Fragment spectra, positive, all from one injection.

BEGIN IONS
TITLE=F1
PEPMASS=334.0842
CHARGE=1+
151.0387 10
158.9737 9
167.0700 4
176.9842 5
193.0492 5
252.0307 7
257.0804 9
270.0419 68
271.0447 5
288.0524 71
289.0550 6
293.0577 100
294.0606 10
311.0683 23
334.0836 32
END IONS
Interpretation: Unknown. Retention time: 5.0 min.

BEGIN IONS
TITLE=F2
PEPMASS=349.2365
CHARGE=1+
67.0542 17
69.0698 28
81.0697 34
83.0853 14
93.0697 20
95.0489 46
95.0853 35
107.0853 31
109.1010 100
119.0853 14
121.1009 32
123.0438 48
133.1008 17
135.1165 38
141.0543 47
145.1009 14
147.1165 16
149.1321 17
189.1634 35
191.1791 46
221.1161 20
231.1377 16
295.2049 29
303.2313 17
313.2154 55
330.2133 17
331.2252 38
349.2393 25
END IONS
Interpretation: Likely formula C21H32O4 ([M+H]+, ion C21H33O4+). Retention time: 5.2 min.
Peak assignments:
- 67.0542 = C5H7+
- 69.0698 = C5H9+
- 81.0697 = C6H9+
- 83.0853 = C6H11+
- 93.0697 = C7H9+
- 95.0489 = C6H7O+
- 95.0853 = C7H11+
- 107.0853 = C8H11+
- 109.1010 = C8H13+
- 119.0853 = C9H11+
- 123.0438 = C7H7O2+
- 133.1008 = C10H13+
- 135.1165 = C10H15+
- 141.0543 = C7H9O3+
- 145.1009 = C11H13+
- 147.1165 = C11H15+
- 149.1321 = C11H17+
- 189.1634 = C14H21+
- 191.1791 = C14H23+
- 221.1161 = C13H17O3+
- 231.1377 = C15H19O2+
- 295.2049 = C21H27O+
- 303.2313 = C20H31O2+
- 313.2154 = C21H29O2+
- 331.2252 = C21H31O3+
- 349.2393 = C21H33O4+ (precursor)

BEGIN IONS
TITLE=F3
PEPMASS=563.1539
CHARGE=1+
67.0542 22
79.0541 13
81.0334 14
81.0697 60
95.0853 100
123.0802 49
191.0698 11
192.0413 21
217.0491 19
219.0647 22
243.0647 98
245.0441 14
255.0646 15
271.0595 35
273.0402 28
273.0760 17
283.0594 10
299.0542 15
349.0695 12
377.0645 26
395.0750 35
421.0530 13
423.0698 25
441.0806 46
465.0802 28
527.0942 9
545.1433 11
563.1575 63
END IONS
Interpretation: Unassigned. Retention time: 5.2 min.

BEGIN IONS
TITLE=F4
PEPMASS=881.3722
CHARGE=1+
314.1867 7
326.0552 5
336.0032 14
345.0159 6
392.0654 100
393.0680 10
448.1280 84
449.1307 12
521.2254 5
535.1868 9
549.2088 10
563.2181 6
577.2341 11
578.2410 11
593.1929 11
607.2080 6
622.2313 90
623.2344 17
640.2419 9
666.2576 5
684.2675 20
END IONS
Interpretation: No confident match or formula. Retention time: 5.3 min.

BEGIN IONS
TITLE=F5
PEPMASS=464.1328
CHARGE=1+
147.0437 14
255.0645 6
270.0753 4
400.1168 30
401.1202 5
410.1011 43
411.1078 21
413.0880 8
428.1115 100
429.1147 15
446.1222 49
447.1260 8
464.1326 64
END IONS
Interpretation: Composition C25H22NO8+; not identified further. Retention time: 5.3 min.
Peak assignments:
- 147.0437 = C9H7O2+
- 255.0645 = C15H11O4+
- 270.0753 = C15H12NO4+
- 400.1168 = C24H18NO5+
- 410.1011 = C25H16NO5+
- 411.1078 = C22H19O8+
- 428.1115 = C25H18NO6+
- 446.1222 = C25H20NO7+
- 464.1326 = C25H22NO8+ (precursor)

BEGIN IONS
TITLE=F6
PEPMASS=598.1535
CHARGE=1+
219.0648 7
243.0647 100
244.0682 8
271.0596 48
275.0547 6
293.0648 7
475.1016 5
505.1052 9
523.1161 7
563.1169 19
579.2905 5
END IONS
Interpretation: Likely formula C29H24O13 ([M+NH4]+, ion C29H28NO13+). Retention time: 5.1 min.
Peak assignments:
- 219.0648 = C12H11O4+
- 243.0647 = C14H11O4+
- 271.0596 = C15H11O5+
- 275.0547 = C14H11O6+
- 293.0648 = C14H13O7+
- 475.1016 = C26H19O9+
- 563.1169 = C29H23O12+

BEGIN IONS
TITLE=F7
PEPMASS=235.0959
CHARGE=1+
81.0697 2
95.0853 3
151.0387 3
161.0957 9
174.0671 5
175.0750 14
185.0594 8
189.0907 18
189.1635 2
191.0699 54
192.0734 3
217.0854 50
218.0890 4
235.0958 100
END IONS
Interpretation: Likely formula C13H14O4 ([M+H]+, ion C13H15O4+). Retention time: 5.3 min.
Peak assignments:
- 81.0697 = C6H9+
- 95.0853 = C7H11+
- 151.0387 = C8H7O3+
- 161.0957 = C11H13O+
- 175.0750 = C11H11O2+
- 185.0594 = C12H9O2+
- 189.0907 = C12H13O2+
- 191.0699 = C11H11O3+
- 217.0854 = C13H13O3+
- 235.0958 = C13H15O4+ (precursor)

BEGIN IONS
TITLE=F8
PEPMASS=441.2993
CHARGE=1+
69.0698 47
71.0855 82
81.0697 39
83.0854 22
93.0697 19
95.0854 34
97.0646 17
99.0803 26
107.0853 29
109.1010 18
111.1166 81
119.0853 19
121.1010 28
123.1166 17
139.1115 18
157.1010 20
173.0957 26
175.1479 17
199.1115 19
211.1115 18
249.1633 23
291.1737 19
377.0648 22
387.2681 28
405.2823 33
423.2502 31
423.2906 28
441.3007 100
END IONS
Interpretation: Composition C28H41O4+; not identified further. Retention time: 5.2 min.
Peak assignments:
- 69.0698 = C5H9+
- 71.0855 = C5H11+
- 81.0697 = C6H9+
- 83.0854 = C6H11+
- 93.0697 = C7H9+
- 95.0854 = C7H11+
- 97.0646 = C6H9O+
- 99.0803 = C6H11O+
- 107.0853 = C8H11+
- 109.1010 = C8H13+
- 111.1166 = C8H15+
- 119.0853 = C9H11+
- 123.1166 = C9H15+
- 139.1115 = C9H15O+
- 157.1010 = C12H13+
- 173.0957 = C12H13O+
- 175.1479 = C13H19+
- 199.1115 = C14H15O+
- 211.1115 = C15H15O+
- 249.1633 = C19H21+
- 387.2681 = C28H35O+
- 441.3007 = C28H41O4+ (precursor)

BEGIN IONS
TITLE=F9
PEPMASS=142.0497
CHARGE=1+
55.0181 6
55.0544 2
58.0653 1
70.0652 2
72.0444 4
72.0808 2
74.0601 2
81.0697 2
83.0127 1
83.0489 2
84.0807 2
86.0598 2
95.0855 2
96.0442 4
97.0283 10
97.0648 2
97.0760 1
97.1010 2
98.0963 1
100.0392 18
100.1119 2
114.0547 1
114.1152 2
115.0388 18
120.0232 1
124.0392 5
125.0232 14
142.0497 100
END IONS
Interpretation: Composition C6H8NO3+; not identified further. Retention time: 5.0 min.
Peak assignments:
- 55.0181 = C3H3O+
- 55.0544 = C4H7+
- 58.0653 = C3H8N+
- 70.0652 = C4H8N+
- 72.0444 = C3H6NO+
- 83.0127 = C4H3O2+
- 83.0489 = C5H7O+
- 86.0598 = C4H8NO+
- 96.0442 = C5H6NO+
- 97.0283 = C5H5O2+
- 100.0392 = C4H6NO2+
- 114.0547 = C5H8NO2+
- 115.0388 = C5H7O3+
- 124.0392 = C6H6NO2+
- 125.0232 = C6H5O3+
- 142.0497 = C6H8NO3+ (precursor)

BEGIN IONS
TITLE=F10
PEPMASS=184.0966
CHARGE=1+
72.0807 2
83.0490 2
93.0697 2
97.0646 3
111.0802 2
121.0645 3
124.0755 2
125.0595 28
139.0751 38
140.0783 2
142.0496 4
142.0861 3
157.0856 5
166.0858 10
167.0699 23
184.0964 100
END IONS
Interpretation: Likely formula C9H13NO3 ([M+H]+, ion C9H14NO3+). Retention time: 5.1 min.
Peak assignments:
- 72.0807 = C4H10N+
- 83.0490 = C5H7O+
- 93.0697 = C7H9+
- 97.0646 = C6H9O+
- 111.0802 = C7H11O+
- 121.0645 = C8H9O+
- 124.0755 = C7H10NO+
- 125.0595 = C7H9O2+
- 139.0751 = C8H11O2+
- 142.0496 = C6H8NO3+
- 142.0861 = C7H12NO2+
- 157.0856 = C8H13O3+
- 166.0858 = C9H12NO2+
- 167.0699 = C9H11O3+
- 184.0964 = C9H14NO3+ (precursor)
Possible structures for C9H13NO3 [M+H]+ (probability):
- 0.15 3-Aipta, CC(=O)C1=C(O)C(C(C)C)NC1=O
- 0.85 other

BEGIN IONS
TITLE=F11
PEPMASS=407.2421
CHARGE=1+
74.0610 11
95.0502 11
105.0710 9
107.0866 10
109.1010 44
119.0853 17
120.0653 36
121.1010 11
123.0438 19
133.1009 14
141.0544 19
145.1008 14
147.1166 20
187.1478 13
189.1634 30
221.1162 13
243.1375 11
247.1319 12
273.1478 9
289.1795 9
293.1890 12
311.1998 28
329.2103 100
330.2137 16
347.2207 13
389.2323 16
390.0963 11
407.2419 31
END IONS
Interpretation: Likely formula C23H34O6 ([M+H]+, ion C23H35O6+). Retention time: 5.1 min.
Peak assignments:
- 109.1010 = C8H13+
- 119.0853 = C9H11+
- 123.0438 = C7H7O2+
- 133.1009 = C10H13+
- 141.0544 = C7H9O3+
- 145.1008 = C11H13+
- 147.1166 = C11H15+
- 187.1478 = C14H19+
- 189.1634 = C14H21+
- 221.1162 = C13H17O3+
- 243.1375 = C16H19O2+
- 247.1319 = C15H19O3+
- 273.1478 = C17H21O3+
- 289.1795 = C18H25O3+
- 293.1890 = C21H25O+
- 311.1998 = C21H27O2+
- 329.2103 = C21H29O3+
- 347.2207 = C21H31O4+
- 389.2323 = C23H33O5+
- 407.2419 = C23H35O6+ (precursor)

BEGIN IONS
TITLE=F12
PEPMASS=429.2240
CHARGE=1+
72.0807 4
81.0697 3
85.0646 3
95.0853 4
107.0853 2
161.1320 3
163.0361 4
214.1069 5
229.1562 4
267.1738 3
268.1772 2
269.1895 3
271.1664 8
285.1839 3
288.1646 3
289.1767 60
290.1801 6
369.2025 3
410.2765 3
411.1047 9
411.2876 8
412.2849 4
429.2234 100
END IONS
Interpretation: Likely formula C23H34O6 ([M+Na]+, ion C23H34NaO6+). Retention time: 5.2 min.
Peak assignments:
- 81.0697 = C6H9+
- 85.0646 = C5H9O+
- 95.0853 = C7H11+
- 107.0853 = C8H11+
- 161.1320 = C12H17+
- 163.0361 = C7H8NaO3+
- 229.1562 = C14H22NaO+
- 267.1738 = C19H23O+
- 269.1895 = C19H25O+
- 271.1664 = C16H24NaO2+
- 285.1839 = C19H25O2+
- 289.1767 = C16H26NaO3+
- 369.2025 = C21H30NaO4+
- 429.2234 = C23H34NaO6+ (precursor)

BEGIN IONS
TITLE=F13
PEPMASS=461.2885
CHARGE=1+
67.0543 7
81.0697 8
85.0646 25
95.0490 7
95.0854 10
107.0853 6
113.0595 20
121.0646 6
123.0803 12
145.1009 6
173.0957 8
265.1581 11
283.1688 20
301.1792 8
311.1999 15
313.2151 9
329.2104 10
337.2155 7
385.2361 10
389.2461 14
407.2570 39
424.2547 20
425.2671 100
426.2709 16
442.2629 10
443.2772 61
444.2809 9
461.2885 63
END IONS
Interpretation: Composition C27H41O6+; not identified further. Retention time: 5.1 min.
Peak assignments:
- 67.0543 = C5H7+
- 81.0697 = C6H9+
- 85.0646 = C5H9O+
- 95.0490 = C6H7O+
- 95.0854 = C7H11+
- 107.0853 = C8H11+
- 113.0595 = C6H9O2+
- 121.0646 = C8H9O+
- 123.0803 = C8H11O+
- 145.1009 = C11H13+
- 173.0957 = C12H13O+
- 283.1688 = C19H23O2+
- 301.1792 = C19H25O3+
- 311.1999 = C21H27O2+
- 313.2151 = C21H29O2+
- 329.2104 = C21H29O3+
- 385.2361 = C24H33O4+
- 389.2461 = C27H33O2+
- 407.2570 = C27H35O3+
- 425.2671 = C27H37O4+
- 443.2772 = C27H39O5+
- 461.2885 = C27H41O6+ (precursor)

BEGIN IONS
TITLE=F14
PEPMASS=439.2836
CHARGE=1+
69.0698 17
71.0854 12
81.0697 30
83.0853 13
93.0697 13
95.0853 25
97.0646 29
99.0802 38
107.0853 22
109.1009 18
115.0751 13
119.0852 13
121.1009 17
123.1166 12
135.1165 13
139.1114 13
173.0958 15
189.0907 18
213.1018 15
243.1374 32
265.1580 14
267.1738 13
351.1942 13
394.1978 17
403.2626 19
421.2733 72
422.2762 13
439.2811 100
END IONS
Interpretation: Composition C28H39O4+; not identified further. Retention time: 5.2 min.
Peak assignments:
- 69.0698 = C5H9+
- 71.0854 = C5H11+
- 81.0697 = C6H9+
- 83.0853 = C6H11+
- 93.0697 = C7H9+
- 95.0853 = C7H11+
- 97.0646 = C6H9O+
- 99.0802 = C6H11O+
- 107.0853 = C8H11+
- 109.1009 = C8H13+
- 115.0751 = C6H11O2+
- 119.0852 = C9H11+
- 123.1166 = C9H15+
- 135.1165 = C10H15+
- 139.1114 = C9H15O+
- 173.0958 = C12H13O+
- 189.0907 = C12H13O2+
- 243.1374 = C16H19O2+
- 265.1580 = C19H21O+
- 267.1738 = C19H23O+
- 351.1942 = C23H27O3+
- 403.2626 = C28H35O2+
- 421.2733 = C28H37O3+
- 439.2811 = C28H39O4+ (precursor)

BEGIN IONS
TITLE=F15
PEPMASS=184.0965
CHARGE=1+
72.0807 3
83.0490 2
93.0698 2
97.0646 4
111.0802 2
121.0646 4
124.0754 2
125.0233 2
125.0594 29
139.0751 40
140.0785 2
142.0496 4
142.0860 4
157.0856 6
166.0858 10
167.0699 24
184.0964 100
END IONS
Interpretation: Likely formula C9H13NO3 ([M+H]+, ion C9H14NO3+). Retention time: 5.3 min.
Peak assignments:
- 72.0807 = C4H10N+
- 83.0490 = C5H7O+
- 93.0698 = C7H9+
- 97.0646 = C6H9O+
- 111.0802 = C7H11O+
- 121.0646 = C8H9O+
- 124.0754 = C7H10NO+
- 125.0233 = C6H5O3+
- 125.0594 = C7H9O2+
- 139.0751 = C8H11O2+
- 142.0496 = C6H8NO3+
- 142.0860 = C7H12NO2+
- 157.0856 = C8H13O3+
- 166.0858 = C9H12NO2+
- 167.0699 = C9H11O3+
- 184.0964 = C9H14NO3+ (precursor)
Possible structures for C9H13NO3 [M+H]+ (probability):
- 0.15 3-Aipta, CC(=O)C1=C(O)C(C(C)C)NC1=O
- 0.85 other

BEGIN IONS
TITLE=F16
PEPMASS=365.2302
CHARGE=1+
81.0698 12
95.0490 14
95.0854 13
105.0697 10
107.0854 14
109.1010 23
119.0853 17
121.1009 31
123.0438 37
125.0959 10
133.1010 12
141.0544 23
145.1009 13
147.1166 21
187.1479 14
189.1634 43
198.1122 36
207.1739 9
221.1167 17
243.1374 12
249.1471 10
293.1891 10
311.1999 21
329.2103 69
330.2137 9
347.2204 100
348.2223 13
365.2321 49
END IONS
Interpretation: Likely formula C21H32O5 ([M+H]+, ion C21H33O5+). Retention time: 5.3 min.
Peak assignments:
- 81.0698 = C6H9+
- 95.0490 = C6H7O+
- 95.0854 = C7H11+
- 105.0697 = C8H9+
- 107.0854 = C8H11+
- 109.1010 = C8H13+
- 119.0853 = C9H11+
- 123.0438 = C7H7O2+
- 125.0959 = C8H13O+
- 133.1010 = C10H13+
- 141.0544 = C7H9O3+
- 145.1009 = C11H13+
- 147.1166 = C11H15+
- 187.1479 = C14H19+
- 189.1634 = C14H21+
- 207.1739 = C14H23O+
- 221.1167 = C13H17O3+
- 249.1471 = C15H21O3+
- 293.1891 = C21H25O+
- 311.1999 = C21H27O2+
- 329.2103 = C21H29O3+
- 347.2204 = C21H31O4+
- 365.2321 = C21H33O5+ (precursor)

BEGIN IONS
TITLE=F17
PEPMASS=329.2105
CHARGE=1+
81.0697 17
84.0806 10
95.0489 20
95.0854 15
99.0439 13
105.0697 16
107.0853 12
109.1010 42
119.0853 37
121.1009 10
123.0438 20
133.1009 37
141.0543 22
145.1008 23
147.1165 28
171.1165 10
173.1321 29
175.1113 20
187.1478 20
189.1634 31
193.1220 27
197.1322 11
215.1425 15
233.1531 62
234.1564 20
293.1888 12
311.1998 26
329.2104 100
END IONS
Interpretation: The ion is best explained as C21H29O3+. Possibly an in-source product of F11. Retention time: 5.1 min.
Peak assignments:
- 81.0697 = C6H9+
- 95.0489 = C6H7O+
- 95.0854 = C7H11+
- 99.0439 = C5H7O2+
- 105.0697 = C8H9+
- 107.0853 = C8H11+
- 109.1010 = C8H13+
- 119.0853 = C9H11+
- 123.0438 = C7H7O2+
- 133.1009 = C10H13+
- 141.0543 = C7H9O3+
- 145.1008 = C11H13+
- 147.1165 = C11H15+
- 171.1165 = C13H15+
- 173.1321 = C13H17+
- 175.1113 = C12H15O+
- 187.1478 = C14H19+
- 189.1634 = C14H21+
- 193.1220 = C12H17O2+
- 197.1322 = C15H17+
- 215.1425 = C15H19O+
- 233.1531 = C15H21O2+
- 293.1888 = C21H25O+
- 311.1998 = C21H27O2+
- 329.2104 = C21H29O3+ (precursor)

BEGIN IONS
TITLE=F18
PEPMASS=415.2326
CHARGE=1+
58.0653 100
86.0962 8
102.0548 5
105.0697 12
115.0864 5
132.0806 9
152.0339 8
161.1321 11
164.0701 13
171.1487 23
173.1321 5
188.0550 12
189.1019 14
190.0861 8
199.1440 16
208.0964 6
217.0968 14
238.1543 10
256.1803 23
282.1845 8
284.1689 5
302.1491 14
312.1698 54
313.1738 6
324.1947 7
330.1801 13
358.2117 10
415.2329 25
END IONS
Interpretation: Level 3: C22H30N4O4 | [M+H]+ | Tentoxin or isomer | CC(C)CC1NC(=O)C(C)N(C)C(=O)CNC(=O)C(=Cc2ccccc2)N(C)C1=O. Retention time: 5.2 min.
Peak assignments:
- 58.0653 = C3H8N+
- 86.0962 = C5H12N+
- 115.0864 = C5H11N2O+
- 132.0806 = C9H10N+
- 171.1487 = C9H19N2O+
- 189.1019 = C11H13N2O+
- 199.1440 = C10H19N2O2+
- 217.0968 = C12H13N2O2+
- 238.1543 = C12H20N3O2+
- 256.1803 = C16H22N3+
- 302.1491 = C16H20N3O3+
- 312.1698 = C18H22N3O2+
- 330.1801 = C18H24N3O3+
- 358.2117 = C20H28N3O3+
- 415.2329 = C22H31N4O4+ (precursor)

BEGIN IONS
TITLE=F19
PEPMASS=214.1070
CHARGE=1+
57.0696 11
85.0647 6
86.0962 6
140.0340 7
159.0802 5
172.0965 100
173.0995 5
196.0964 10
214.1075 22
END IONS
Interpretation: Likely formula C10H15NO4 ([M+H]+, ion C10H16NO4+). Retention time: 5.0 min.
Peak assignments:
- 57.0696 = C4H9+
- 85.0647 = C5H9O+
- 86.0962 = C5H12N+
- 140.0340 = C6H6NO3+
- 172.0965 = C8H14NO3+
- 196.0964 = C10H14NO3+
- 214.1075 = C10H16NO4+ (precursor)

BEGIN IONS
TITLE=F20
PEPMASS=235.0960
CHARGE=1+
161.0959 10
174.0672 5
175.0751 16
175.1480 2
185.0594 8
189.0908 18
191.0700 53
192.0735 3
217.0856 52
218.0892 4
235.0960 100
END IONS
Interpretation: Likely formula C13H14O4 ([M+H]+, ion C13H15O4+). Retention time: 5.1 min.
Peak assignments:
- 161.0959 = C11H13O+
- 175.0751 = C11H11O2+
- 185.0594 = C12H9O2+
- 189.0908 = C12H13O2+
- 191.0700 = C11H11O3+
- 217.0856 = C13H13O3+
- 235.0960 = C13H15O4+ (precursor)

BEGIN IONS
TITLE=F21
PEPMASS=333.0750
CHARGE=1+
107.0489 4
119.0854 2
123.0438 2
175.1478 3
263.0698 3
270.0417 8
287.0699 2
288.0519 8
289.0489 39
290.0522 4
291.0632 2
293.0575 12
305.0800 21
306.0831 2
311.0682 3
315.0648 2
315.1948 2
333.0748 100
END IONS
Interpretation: Composition C20H13O5+; not identified further. Retention time: 5.2 min.
Peak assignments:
- 263.0698 = C17H11O3+
- 287.0699 = C19H11O3+
- 305.0800 = C19H13O4+
- 315.0648 = C20H11O4+
- 333.0748 = C20H13O5+ (precursor)
Possible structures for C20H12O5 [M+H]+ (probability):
- 0.22 O=C1CCC(O)=c2c1c(O)cc1c3ccc(O)c4c3-c(ccc4=O)c21
- 0.20 1,4,9-trihydroxy-1,2-dihydroperylene-3,10-dione, O=c1ccc2c3c(c4ccc(O)c5c(=O)ccc2c45)C(O)CC(O)=c13
- 0.07 Halenaquinone, CC12CCC(=O)c3coc(c31)C(=O)c1cc3c(cc12)C(=O)C=CC3=O
- 0.51 other

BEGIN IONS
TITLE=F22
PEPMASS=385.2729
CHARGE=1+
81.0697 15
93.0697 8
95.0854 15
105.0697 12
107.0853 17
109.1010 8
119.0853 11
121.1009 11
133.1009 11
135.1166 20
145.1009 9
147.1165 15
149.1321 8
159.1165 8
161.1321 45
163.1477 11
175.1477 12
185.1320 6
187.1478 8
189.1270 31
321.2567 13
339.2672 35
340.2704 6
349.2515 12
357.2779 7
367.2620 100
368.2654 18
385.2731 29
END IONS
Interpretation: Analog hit: Methyl Deoxycholate | COC(=O)CCC(C)C1CCC2C3CCC4CC(O)CCC4(C)C3CC(O)C12C | [M+H-H2O]+ | delta -4.0313 | -H4. Ion formula C25H37O3+. The formula is firmer than the structure. Retention time: 5.2 min.
Peak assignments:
- 81.0697 = C6H9+
- 93.0697 = C7H9+
- 95.0854 = C7H11+
- 105.0697 = C8H9+
- 107.0853 = C8H11+
- 109.1010 = C8H13+
- 119.0853 = C9H11+
- 133.1009 = C10H13+
- 135.1166 = C10H15+
- 145.1009 = C11H13+
- 147.1165 = C11H15+
- 149.1321 = C11H17+
- 159.1165 = C12H15+
- 161.1321 = C12H17+
- 163.1477 = C12H19+
- 175.1477 = C13H19+
- 185.1320 = C14H17+
- 187.1478 = C14H19+
- 321.2567 = C24H33+
- 339.2672 = C24H35O+
- 357.2779 = C24H37O2+
- 367.2620 = C25H35O2+
- 385.2731 = C25H37O3+ (precursor)

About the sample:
Sample origin: Alternaria
Mass spectrometer: Q Exactive
Preparation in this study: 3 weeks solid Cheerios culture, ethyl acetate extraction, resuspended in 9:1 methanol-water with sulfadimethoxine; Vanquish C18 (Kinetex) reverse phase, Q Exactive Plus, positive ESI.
Time: 3 weeks
Extract: ethyl acetate
Method: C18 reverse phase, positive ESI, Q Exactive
Material: fungal culture extract
Data set: Chemical and Genetic Fungal Diversity
